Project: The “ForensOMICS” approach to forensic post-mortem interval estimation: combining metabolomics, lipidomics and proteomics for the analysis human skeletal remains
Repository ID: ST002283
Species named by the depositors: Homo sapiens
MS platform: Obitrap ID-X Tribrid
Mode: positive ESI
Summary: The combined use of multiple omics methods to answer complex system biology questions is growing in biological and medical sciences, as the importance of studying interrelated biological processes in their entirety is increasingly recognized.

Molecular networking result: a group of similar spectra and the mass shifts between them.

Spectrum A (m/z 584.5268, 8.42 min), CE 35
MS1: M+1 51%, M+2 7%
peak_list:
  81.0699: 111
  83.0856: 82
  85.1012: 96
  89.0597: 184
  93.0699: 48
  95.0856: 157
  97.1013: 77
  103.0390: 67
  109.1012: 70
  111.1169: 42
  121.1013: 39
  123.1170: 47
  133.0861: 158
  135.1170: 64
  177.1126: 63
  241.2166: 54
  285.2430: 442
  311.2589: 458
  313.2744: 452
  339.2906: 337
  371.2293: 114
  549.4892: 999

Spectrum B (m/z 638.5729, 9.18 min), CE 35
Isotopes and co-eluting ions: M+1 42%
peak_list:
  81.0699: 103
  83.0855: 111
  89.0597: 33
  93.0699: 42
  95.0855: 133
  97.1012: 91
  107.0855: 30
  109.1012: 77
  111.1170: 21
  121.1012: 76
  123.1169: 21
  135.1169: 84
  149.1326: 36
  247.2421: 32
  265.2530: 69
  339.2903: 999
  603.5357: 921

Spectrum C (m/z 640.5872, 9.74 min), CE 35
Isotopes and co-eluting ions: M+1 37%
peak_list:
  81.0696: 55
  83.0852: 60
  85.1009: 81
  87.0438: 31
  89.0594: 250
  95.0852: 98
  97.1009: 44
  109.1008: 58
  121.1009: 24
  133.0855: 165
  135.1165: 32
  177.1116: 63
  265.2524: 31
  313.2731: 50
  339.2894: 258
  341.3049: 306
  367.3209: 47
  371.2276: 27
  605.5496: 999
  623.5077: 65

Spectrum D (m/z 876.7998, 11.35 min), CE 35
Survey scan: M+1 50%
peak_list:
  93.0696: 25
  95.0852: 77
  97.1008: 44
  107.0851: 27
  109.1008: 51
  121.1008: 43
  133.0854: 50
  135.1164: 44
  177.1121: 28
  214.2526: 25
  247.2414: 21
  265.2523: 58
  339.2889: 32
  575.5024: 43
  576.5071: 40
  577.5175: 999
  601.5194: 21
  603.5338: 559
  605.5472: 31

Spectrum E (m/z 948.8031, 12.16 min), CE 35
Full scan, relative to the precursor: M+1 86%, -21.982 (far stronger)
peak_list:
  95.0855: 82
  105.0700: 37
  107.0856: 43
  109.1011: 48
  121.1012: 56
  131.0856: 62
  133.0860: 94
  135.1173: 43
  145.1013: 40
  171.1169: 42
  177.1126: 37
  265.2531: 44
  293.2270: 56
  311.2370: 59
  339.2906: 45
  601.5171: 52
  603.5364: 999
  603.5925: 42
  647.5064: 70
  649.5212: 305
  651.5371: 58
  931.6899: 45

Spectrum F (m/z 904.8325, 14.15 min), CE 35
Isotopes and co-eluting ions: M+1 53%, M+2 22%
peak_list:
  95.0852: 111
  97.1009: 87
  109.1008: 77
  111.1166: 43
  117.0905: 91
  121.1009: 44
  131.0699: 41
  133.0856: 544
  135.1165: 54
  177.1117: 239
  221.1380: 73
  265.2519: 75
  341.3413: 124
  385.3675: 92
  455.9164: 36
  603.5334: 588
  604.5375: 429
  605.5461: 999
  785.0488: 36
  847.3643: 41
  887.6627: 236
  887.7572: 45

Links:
D = B +C16H30O (238.2269)
F = D +C2H4 (28.0327)
E = D +C6 (72.0033)
C = B +H2 (2.0143)
C = A +C4H8 (56.0604)

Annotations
D: Assigned ions: 603.5338 C39H71O4+, 577.5175 C37H69O4+, 95.0852 C7H11+. triacylglycerol; TG 52:2; C55H102O6; [M+NH4]+.
B: Fragments: 603.5357 C39H71O4+, 339.2903 C21H39O3+, 95.0855 C7H11+. DG 18:1_18:1, C39H72O5, [M+NH4]+; diacylglycerol by its class-specific fragments.
F: Lipid: TG 54:2 (C57H106O6, [M+NH4]+).
E: C61H106NO6+; most likely C61H102O6 as [M+NH4]+. No structure assigned. Class: Glycerolipids.
C: Lipid: DG 18:0_18:1 (C39H74O5, [M+NH4]+).
A: Level 3: DG 32:1 | C35H66O5 | [M+NH4]+.
